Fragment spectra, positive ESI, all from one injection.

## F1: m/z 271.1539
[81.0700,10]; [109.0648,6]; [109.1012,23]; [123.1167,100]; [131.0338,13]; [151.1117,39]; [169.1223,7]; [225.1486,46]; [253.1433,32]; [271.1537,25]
Composition C14H23O5+; not identified further. Confidence 0.99. Elutes at 195 s.
Fragment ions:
  m/z 81.0700 C6H9+
  m/z 109.0648 C7H9O+
  m/z 109.1012 C8H13+
  m/z 123.1167 C9H15+
  m/z 131.0338 C5H7O4+
  m/z 151.1117 C10H15O+
  m/z 169.1223 C10H17O2+
  m/z 225.1486 C13H21O3+ loss of CH2O2
  m/z 253.1433 C14H21O4+ loss of H2O
  m/z 271.1537 precursor

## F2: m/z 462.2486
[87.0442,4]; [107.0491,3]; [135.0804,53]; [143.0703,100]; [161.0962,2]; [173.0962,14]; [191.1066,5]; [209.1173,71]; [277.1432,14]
Likely formula C25H32O7 ([M+NH4]+, ion C25H36NO7+). Likely class: Benzene and substituted derivatives. Confidence 0.99. Elutes at 246 s.
Fragment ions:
  m/z 87.0442 C4H7O2+
  m/z 135.0804 C9H11O+
  m/z 143.0703 C7H11O3+
  m/z 173.0962 C12H13O+
  m/z 191.1066 C12H15O2+
  m/z 209.1173 C12H17O3+
  m/z 277.1432 C16H21O4+
Possible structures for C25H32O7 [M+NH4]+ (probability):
  C=C(C)C(=O)OCC(O)COc1ccc(C(C)(C)c2ccc(OCC(O)CO)cc2)cc1 (in silico), p=23%
  not listed, p=77%

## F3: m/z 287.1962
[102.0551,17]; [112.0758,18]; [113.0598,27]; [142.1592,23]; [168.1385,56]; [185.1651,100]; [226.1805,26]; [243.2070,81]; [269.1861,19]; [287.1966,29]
Likely formula C14H26N2O4 ([M+H]+, ion C14H27N2O4+). Confidence 0.95. Elutes at 249 s.
Fragment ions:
  m/z 102.0551 C4H8NO2+
  m/z 112.0758 C6H10NO+
  m/z 113.0598 C6H9O2+
  m/z 142.1592 C9H20N+
  m/z 168.1385 C10H18NO+
  m/z 185.1651 C10H21N2O+
  m/z 226.1805 C13H24NO2+ loss of CH3NO2
  m/z 243.2070 C13H27N2O2+ loss of CO2
  m/z 269.1861 C14H25N2O3+ loss of H2O
  m/z 287.1966 precursor

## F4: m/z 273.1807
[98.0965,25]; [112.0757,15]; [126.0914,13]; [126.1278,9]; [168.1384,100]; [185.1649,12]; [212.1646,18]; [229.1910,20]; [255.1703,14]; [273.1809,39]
Composition C13H25N2O4+; not identified further. Confidence 1.00. Elutes at 209 s.
Fragment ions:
  m/z 98.0965 C6H12N+
  m/z 112.0757 C6H10NO+
  m/z 126.0914 C7H12NO+
  m/z 126.1278 C8H16N+
  m/z 168.1384 C10H18NO+
  m/z 185.1649 C10H21N2O+ loss of C3H4O3
  m/z 212.1646 C12H22NO2+ loss of CH3NO2
  m/z 229.1910 C12H25N2O2+ loss of CO2
  m/z 255.1703 C13H23N2O3+ loss of H2O
  m/z 273.1809 precursor

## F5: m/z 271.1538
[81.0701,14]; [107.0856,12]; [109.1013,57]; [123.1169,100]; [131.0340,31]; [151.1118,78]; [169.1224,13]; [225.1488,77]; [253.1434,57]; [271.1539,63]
Composition C14H23O5+; not identified further. Confidence 0.99. Elutes at 188 s.
Fragment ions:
  m/z 81.0701 C6H9+
  m/z 107.0856 C8H11+
  m/z 109.1013 C8H13+
  m/z 123.1169 C9H15+
  m/z 131.0340 C5H7O4+
  m/z 151.1118 C10H15O+
  m/z 169.1224 C10H17O2+
  m/z 225.1488 C13H21O3+ loss of CH2O2
  m/z 253.1434 C14H21O4+ loss of H2O
  m/z 271.1539 precursor

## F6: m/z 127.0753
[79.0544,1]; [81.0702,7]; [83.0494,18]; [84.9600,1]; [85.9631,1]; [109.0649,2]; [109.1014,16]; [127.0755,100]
Composition C7H11O2+; not identified further. Confidence 1.00. Elutes at 251 s.
Fragment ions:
  m/z 81.0702 C6H9+ loss of CH2O2
  m/z 83.0494 C5H7O+ loss of C2H4O
  m/z 109.0649 C7H9O+ loss of H2O
  m/z 127.0755 precursor
Possible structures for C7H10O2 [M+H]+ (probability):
  5-methyl-3-oxohex-4-enal, CC(C)=CC(=O)CC=O, p=8%
  ethenyl 3-methylbut-2-enoate, C=COC(=O)C=C(C)C, p=8%
  not listed, p=84%

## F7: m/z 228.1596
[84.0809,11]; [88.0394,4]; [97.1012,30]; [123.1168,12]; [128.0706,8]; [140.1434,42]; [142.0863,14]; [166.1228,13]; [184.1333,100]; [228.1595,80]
Composition C12H22NO3+; not identified further. Confidence 0.99. Elutes at 194 s.
Fragment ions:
  m/z 84.0809 C5H10N+
  m/z 97.1012 C7H13+
  m/z 123.1168 C9H15+
  m/z 128.0706 C6H10NO2+
  m/z 140.1434 C9H18N+ loss of C3H4O3
  m/z 142.0863 C7H12NO2+ loss of C5H10O
  m/z 166.1228 C10H16NO+ loss of C2H6O2
  m/z 184.1333 C10H18NO2+ loss of C2H4O
  m/z 228.1595 precursor

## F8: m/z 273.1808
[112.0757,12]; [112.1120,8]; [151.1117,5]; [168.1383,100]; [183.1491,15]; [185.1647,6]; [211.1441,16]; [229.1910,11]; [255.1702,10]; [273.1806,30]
Composition C13H25N2O4+; not identified further. Confidence 1.00. Elutes at 196 s.
Fragment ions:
  m/z 112.0757 C6H10NO+
  m/z 112.1120 C7H14N+
  m/z 151.1117 C10H15O+
  m/z 168.1383 C10H18NO+
  m/z 183.1491 C10H19N2O+ loss of C3H6O3
  m/z 185.1647 C10H21N2O+ loss of C3H4O3
  m/z 211.1441 C11H19N2O2+ loss of C2H6O2
  m/z 229.1910 C12H25N2O2+ loss of CO2
  m/z 255.1702 C13H23N2O3+ loss of H2O
  m/z 273.1806 precursor

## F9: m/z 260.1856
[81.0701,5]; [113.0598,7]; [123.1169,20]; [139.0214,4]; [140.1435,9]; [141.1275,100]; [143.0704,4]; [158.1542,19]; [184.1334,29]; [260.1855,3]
Composition C13H26NO4+; not identified further. Confidence 0.99. Elutes at 189 s.
Fragment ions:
  m/z 81.0701 C6H9+
  m/z 113.0598 C6H9O2+
  m/z 123.1169 C9H15+
  m/z 140.1435 C9H18N+
  m/z 141.1275 C9H17O+
  m/z 158.1542 C9H20NO+
  m/z 184.1334 C10H18NO2+ loss of C3H8O2
  m/z 260.1855 precursor

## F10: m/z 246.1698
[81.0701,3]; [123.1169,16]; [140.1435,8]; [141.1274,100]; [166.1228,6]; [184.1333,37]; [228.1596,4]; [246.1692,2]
Composition C12H24NO4+; not identified further. Confidence 1.00. Elutes at 174 s.
Fragment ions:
  m/z 123.1169 C9H15+
  m/z 140.1435 C9H18N+
  m/z 141.1274 C9H17O+
  m/z 166.1228 C10H16NO+ loss of C2H8O3
  m/z 184.1333 C10H18NO2+ loss of C2H6O2
  m/z 228.1596 C12H22NO3+ loss of H2O
  m/z 246.1692 precursor

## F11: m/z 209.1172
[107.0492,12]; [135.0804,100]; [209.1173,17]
Composition C12H17O3+; not identified further. Confidence 0.99. Elutes at 175 s.
Fragment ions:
  m/z 107.0492 C7H7O+
  m/z 135.0804 C9H11O+ loss of C3H6O2
  m/z 209.1173 precursor

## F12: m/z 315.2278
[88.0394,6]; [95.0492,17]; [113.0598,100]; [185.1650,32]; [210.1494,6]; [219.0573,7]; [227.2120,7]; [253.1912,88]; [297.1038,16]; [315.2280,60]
Likely formula C16H30N2O4 ([M+H]+, ion C16H31N2O4+). Confidence 0.89. Elutes at 180 s.
Fragment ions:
  m/z 88.0394 C3H6NO2+
  m/z 95.0492 C6H7O+
  m/z 113.0598 C6H9O2+
  m/z 185.1650 C10H21N2O+
  m/z 210.1494 C12H20NO2+
  m/z 227.2120 C13H27N2O+ loss of C3H4O3
  m/z 253.1912 C14H25N2O2+ loss of C2H6O2
  m/z 315.2280 precursor

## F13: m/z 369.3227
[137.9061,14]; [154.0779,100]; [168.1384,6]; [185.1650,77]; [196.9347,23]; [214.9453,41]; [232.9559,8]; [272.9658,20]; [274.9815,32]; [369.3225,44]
No confident match or formula. Elutes at 254 s.

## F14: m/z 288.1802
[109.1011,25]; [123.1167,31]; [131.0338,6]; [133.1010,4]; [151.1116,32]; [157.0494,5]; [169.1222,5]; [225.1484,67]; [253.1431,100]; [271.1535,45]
Likely formula C14H22O5 ([M+NH4]+, ion C14H26NO5+). Confidence 0.99. Elutes at 186 s.
Fragment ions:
  m/z 109.1011 C8H13+
  m/z 123.1167 C9H15+
  m/z 131.0338 C5H7O4+
  m/z 151.1116 C10H15O+
  m/z 157.0494 C7H9O4+
  m/z 169.1222 C10H17O2+
  m/z 225.1484 C13H21O3+ loss of CH5NO2
  m/z 253.1431 C14H21O4+ loss of H2O + NH3
  m/z 271.1535 C14H23O5+ loss of NH3

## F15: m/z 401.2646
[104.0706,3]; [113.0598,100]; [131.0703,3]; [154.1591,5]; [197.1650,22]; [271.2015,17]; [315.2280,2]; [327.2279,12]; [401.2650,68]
Likely formula C20H36N2O6 ([M+H]+, ion C20H37N2O6+). Likely class: Carboxylic acids and derivatives. Confidence 0.98. Elutes at 178 s.
Fragment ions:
  m/z 113.0598 C6H9O2+
  m/z 154.1591 C10H20N+
  m/z 197.1650 C11H21N2O+
  m/z 271.2015 C14H27N2O3+
  m/z 327.2279 C17H31N2O4+ loss of C3H6O2
  m/z 401.2650 precursor

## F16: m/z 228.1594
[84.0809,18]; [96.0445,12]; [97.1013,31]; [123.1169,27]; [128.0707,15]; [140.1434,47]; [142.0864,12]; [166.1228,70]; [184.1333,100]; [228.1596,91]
Composition C12H22NO3+; not identified further. Confidence 0.99. Elutes at 170 s.
Fragment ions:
  m/z 84.0809 C5H10N+
  m/z 96.0445 C5H6NO+
  m/z 97.1013 C7H13+
  m/z 123.1169 C9H15+
  m/z 128.0707 C6H10NO2+
  m/z 140.1434 C9H18N+ loss of C3H4O3
  m/z 142.0864 C7H12NO2+ loss of C5H10O
  m/z 166.1228 C10H16NO+ loss of C2H6O2
  m/z 184.1333 C10H18NO2+ loss of C2H4O
  m/z 228.1596 precursor

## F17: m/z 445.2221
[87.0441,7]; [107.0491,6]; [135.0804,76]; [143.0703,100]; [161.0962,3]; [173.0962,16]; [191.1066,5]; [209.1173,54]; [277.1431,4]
Likely formula C25H32O7 ([M+H]+, ion C25H33O7+). Likely class: Benzene and substituted derivatives. Confidence 0.98. Elutes at 246 s.
Fragment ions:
  m/z 87.0441 C4H7O2+
  m/z 107.0491 C7H7O+
  m/z 135.0804 C9H11O+
  m/z 143.0703 C7H11O3+
  m/z 173.0962 C12H13O+
  m/z 191.1066 C12H15O2+
  m/z 209.1173 C12H17O3+
Possible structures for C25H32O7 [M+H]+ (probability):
  C=C(C)C(=O)OCC(O)COc1ccc(C(C)(C)c2ccc(OCC(O)CO)cc2)cc1 (in silico), p=19%
  CC=CC(=O)OCC(O)COc1ccc(C(C)(C)c2ccc(OCC(O)CO)cc2)cc1 (in silico), p=3%
  not listed, p=78%

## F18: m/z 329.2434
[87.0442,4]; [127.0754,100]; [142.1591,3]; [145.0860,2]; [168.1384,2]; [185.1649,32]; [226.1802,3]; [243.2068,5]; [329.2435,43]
Ion formula probably C17H33N2O4+. Confidence 0.85. Elutes at 180 s.
Fragment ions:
  m/z 87.0442 C4H7O2+
  m/z 127.0754 C7H11O2+
  m/z 185.1649 C10H21N2O+
  m/z 243.2068 C13H27N2O2+ loss of C4H6O2
  m/z 329.2435 precursor

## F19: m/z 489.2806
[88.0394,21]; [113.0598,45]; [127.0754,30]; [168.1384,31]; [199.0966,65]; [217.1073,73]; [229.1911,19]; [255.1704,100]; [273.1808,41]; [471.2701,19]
Likely formula C23H40N2O9 ([M+H]+, ion C23H41N2O9+). Confidence 0.94. Elutes at 232 s.
Fragment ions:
  m/z 88.0394 C3H6NO2+
  m/z 113.0598 C6H9O2+
  m/z 127.0754 C7H11O2+
  m/z 168.1384 C10H18NO+
  m/z 199.0966 C10H15O4+
  m/z 217.1073 C10H17O5+
  m/z 229.1911 C12H25N2O2+
  m/z 255.1704 C13H23N2O3+
  m/z 273.1808 C13H25N2O4+
  m/z 471.2701 C23H39N2O8+ loss of H2O

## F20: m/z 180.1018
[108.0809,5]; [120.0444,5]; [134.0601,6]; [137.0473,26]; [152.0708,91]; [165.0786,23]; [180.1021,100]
Composition C10H14NO2+; not identified further. Likely class: Benzene and substituted derivatives. Confidence 1.00. Elutes at 238 s.
Fragment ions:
  m/z 108.0809 C7H10N+ loss of C3H4O2
  m/z 120.0444 C7H6NO+ loss of C3H8O
  m/z 134.0601 C8H8NO+ loss of C2H6O
  m/z 137.0473 C7H7NO2+•
  m/z 152.0708 C8H10NO2+ loss of C2H4
  m/z 165.0786 C9H11NO2+•
  m/z 180.1021 precursor

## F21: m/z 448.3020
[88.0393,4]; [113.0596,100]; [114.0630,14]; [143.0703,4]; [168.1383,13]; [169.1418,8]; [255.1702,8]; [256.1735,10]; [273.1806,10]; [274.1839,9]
Unassigned. Elutes at 224 s.

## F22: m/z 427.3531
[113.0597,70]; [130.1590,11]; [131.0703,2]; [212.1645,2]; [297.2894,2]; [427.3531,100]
Ion formula probably C24H47N2O4+. Confidence 0.80. Elutes at 239 s.
Fragment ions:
  m/z 113.0597 C6H9O2+
  m/z 130.1590 C8H20N+
  m/z 427.3531 precursor

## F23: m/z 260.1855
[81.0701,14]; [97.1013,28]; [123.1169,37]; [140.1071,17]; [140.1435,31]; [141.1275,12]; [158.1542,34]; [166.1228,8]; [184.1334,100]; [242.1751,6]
Composition C13H26NO4+; not identified further. Confidence 1.00. Elutes at 182 s.
Fragment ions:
  m/z 81.0701 C6H9+
  m/z 97.1013 C7H13+
  m/z 123.1169 C9H15+
  m/z 140.1071 C8H14NO+
  m/z 140.1435 C9H18N+
  m/z 141.1275 C9H17O+
  m/z 158.1542 C9H20NO+
  m/z 166.1228 C10H16NO+ loss of C3H10O3
  m/z 184.1334 C10H18NO2+ loss of C3H8O2
  m/z 242.1751 C13H24NO3+ loss of H2O

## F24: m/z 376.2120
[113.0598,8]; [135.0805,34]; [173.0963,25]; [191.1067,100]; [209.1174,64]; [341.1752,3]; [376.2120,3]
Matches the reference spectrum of Bisphenol A (2,3-dihydroxypropyl) glycidyl ether. Formula C21H26O5, ion [M+NH4]+, structure c1cc(C(C)(C)c2ccc(OCC(O)CO)cc2)ccc1OCC1CO1. Stereochemistry is not determined. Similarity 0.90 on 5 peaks. Elutes at 227 s.
Fragment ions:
  m/z 135.0805 C9H11O+
  m/z 173.0963 C12H13O+
  m/z 191.1067 C12H15O2+
  m/z 209.1174 C12H17O3+
  m/z 376.2120 precursor

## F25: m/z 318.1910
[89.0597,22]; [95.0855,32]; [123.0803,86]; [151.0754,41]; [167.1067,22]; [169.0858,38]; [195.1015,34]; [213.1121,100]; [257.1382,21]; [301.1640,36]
Likely formula C15H24O6 ([M+NH4]+, ion C15H28NO6+). Confidence 0.86. Elutes at 215 s.
Fragment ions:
  m/z 89.0597 C4H9O2+
  m/z 95.0855 C7H11+
  m/z 123.0803 C8H11O+
  m/z 151.0754 C9H11O2+
  m/z 167.1067 C10H15O2+
  m/z 169.0858 C9H13O3+
  m/z 213.1121 C11H17O4+
  m/z 257.1382 C13H21O5+ loss of C2H7NO
  m/z 301.1640 C15H25O6+ loss of NH3

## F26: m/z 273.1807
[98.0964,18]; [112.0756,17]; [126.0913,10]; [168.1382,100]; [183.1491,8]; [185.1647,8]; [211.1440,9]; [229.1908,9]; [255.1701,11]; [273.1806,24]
Composition C13H25N2O4+; not identified further. Confidence 1.00. Elutes at 222 s.
Fragment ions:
  m/z 98.0964 C6H12N+
  m/z 112.0756 C6H10NO+
  m/z 126.0913 C7H12NO+
  m/z 168.1382 C10H18NO+
  m/z 183.1491 C10H19N2O+ loss of C3H6O3
  m/z 185.1647 C10H21N2O+ loss of C3H4O3
  m/z 211.1440 C11H19N2O2+ loss of C2H6O2
  m/z 229.1908 C12H25N2O2+ loss of CO2
  m/z 255.1701 C13H23N2O3+ loss of H2O
  m/z 273.1806 precursor

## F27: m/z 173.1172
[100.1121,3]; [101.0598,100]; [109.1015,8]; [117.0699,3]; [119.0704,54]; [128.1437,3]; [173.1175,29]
Composition C9H17O3+; not identified further. Confidence 0.93. Elutes at 235 s.
Fragment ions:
  m/z 101.0598 C5H9O2+ loss of C4H8O
  m/z 109.1015 C8H13+ loss of CH2O2 + H2O
  m/z 119.0704 C5H11O3+ loss of C4H6
  m/z 173.1175 precursor

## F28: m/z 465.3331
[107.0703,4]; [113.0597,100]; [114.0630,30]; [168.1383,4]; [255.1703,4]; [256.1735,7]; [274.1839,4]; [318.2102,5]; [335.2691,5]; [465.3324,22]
No annotation. Elutes at 225 s.

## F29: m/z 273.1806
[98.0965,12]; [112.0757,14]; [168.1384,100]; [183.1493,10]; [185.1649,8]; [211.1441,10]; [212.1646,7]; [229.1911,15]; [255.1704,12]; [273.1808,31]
Composition C13H25N2O4+; not identified further. Confidence 1.00. Elutes at 232 s.
Fragment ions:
  m/z 98.0965 C6H12N+
  m/z 112.0757 C6H10NO+
  m/z 168.1384 C10H18NO+
  m/z 183.1493 C10H19N2O+ loss of C3H6O3
  m/z 185.1649 C10H21N2O+ loss of C3H4O3
  m/z 211.1441 C11H19N2O2+ loss of C2H6O2
  m/z 212.1646 C12H22NO2+ loss of CH3NO2
  m/z 229.1911 C12H25N2O2+ loss of CO2
  m/z 255.1704 C13H23N2O3+ loss of H2O
  m/z 273.1808 precursor

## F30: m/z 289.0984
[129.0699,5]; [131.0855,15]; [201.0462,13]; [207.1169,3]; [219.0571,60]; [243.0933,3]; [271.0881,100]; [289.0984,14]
Likely formula C16H17O3P ([M+H]+, ion C16H18O3P+). Likely class: Benzene and substituted derivatives. Confidence 0.91. Elutes at 177 s.
Fragment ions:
  m/z 129.0699 C10H9+
  m/z 131.0855 C10H11+
  m/z 289.0984 precursor
Possible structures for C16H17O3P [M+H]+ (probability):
  3-diphenylphosphoryl-2-methylpropanoic acid, CC(CP(=O)(c1ccccc1)c1ccccc1)C(=O)O, p=17%
  2-diphenylphosphorylbutanoic acid, CCC(C(=O)O)P(=O)(c1ccccc1)c1ccccc1, p=12%
  2-diphenylphosphoryl-1-[(2S)-oxiran-2-yl]ethanol, O=P(CC(O)C1CO1)(c1ccccc1)c1ccccc1, p=8%
  4-diphenylphosphorylbut-3-ene-1,2-diol, O=P(C=CC(O)CO)(c1ccccc1)c1ccccc1, p=7%
  not listed, p=56%

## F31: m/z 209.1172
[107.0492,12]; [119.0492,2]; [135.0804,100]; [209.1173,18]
Composition C12H17O3+; not identified further. Confidence 0.99. Elutes at 187 s.
Fragment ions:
  m/z 107.0492 C7H7O+
  m/z 135.0804 C9H11O+ loss of C3H6O2
  m/z 209.1173 precursor

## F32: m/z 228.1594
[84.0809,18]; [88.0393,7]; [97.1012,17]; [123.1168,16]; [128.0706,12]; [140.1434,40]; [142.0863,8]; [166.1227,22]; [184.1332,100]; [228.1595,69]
Composition C12H22NO3+; not identified further. Confidence 0.99. Elutes at 183 s.
Fragment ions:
  m/z 84.0809 C5H10N+
  m/z 88.0393 C3H6NO2+
  m/z 97.1012 C7H13+
  m/z 123.1168 C9H15+
  m/z 128.0706 C6H10NO2+
  m/z 140.1434 C9H18N+ loss of C3H4O3
  m/z 142.0863 C7H12NO2+ loss of C5H10O
  m/z 166.1227 C10H16NO+ loss of C2H6O2
  m/z 184.1332 C10H18NO2+ loss of C2H4O
  m/z 228.1595 precursor

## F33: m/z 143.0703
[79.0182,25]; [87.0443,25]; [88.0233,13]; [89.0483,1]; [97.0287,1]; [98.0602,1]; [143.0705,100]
Composition C7H11O3+; not identified further. Possibly formed in the source. Confidence 1.00. Elutes at 253 s.
Fragment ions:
  m/z 79.0182 C5H3O+ loss of C2H8O2
  m/z 87.0443 C4H7O2+ loss of C3H4O
  m/z 143.0705 precursor

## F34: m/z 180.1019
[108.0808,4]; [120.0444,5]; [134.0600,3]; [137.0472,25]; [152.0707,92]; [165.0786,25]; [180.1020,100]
Composition C10H14NO2+; not identified further. Likely class: Benzene and substituted derivatives. Confidence 1.00. Elutes at 222 s.
Fragment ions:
  m/z 120.0444 C7H6NO+ loss of C3H8O
  m/z 137.0472 C7H7NO2+•
  m/z 152.0707 C8H10NO2+ loss of C2H4
  m/z 165.0786 C9H11NO2+•
  m/z 180.1020 precursor

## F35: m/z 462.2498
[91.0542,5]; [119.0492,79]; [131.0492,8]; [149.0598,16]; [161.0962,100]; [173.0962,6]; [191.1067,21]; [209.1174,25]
Likely formula C25H32O7 ([M+NH4]+, ion C25H36NO7+). Confidence 0.95. Elutes at 263 s.
Fragment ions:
  m/z 91.0542 C7H7+
  m/z 119.0492 C8H7O+
  m/z 131.0492 C9H7O+
  m/z 149.0598 C9H9O2+
  m/z 161.0962 C11H13O+
  m/z 173.0962 C12H13O+
  m/z 191.1067 C12H15O2+
  m/z 209.1174 C12H17O3+

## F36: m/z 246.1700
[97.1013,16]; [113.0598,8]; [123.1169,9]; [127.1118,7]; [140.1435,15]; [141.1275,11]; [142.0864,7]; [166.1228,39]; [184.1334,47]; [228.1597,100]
Composition C12H24NO4+; not identified further. Confidence 1.00. Elutes at 180 s.
Fragment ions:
  m/z 97.1013 C7H13+
  m/z 113.0598 C6H9O2+
  m/z 123.1169 C9H15+
  m/z 127.1118 C8H15O+
  m/z 140.1435 C9H18N+
  m/z 141.1275 C9H17O+
  m/z 142.0864 C7H12NO2+
  m/z 166.1228 C10H16NO+ loss of C2H8O3
  m/z 184.1334 C10H18NO2+ loss of C2H6O2
  m/z 228.1597 C12H22NO3+ loss of H2O

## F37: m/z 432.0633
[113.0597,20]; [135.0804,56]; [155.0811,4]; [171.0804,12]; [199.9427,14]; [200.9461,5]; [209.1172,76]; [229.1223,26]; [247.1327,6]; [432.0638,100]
Not annotated. Elutes at 229 s.

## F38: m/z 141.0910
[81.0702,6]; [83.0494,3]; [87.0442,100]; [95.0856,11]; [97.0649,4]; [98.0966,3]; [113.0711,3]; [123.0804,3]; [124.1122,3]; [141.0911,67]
Composition C8H13O2+; not identified further. Confidence 0.99. Elutes at 212 s.
Fragment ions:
  m/z 81.0702 C6H9+ loss of C2H4O2
  m/z 87.0442 C4H7O2+ loss of C4H6
  m/z 95.0856 C7H11+ loss of CH2O2
  m/z 141.0911 precursor

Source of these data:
Source: Homo sapiens
Acquired on: Q Exactive
Extract: methanol-water (1:1)
Method: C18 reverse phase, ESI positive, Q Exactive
Material: tooth powder
Clinical group: no disease reported
Study: phase2 1000 teeth
Tags: Teeth, Stains
Accession: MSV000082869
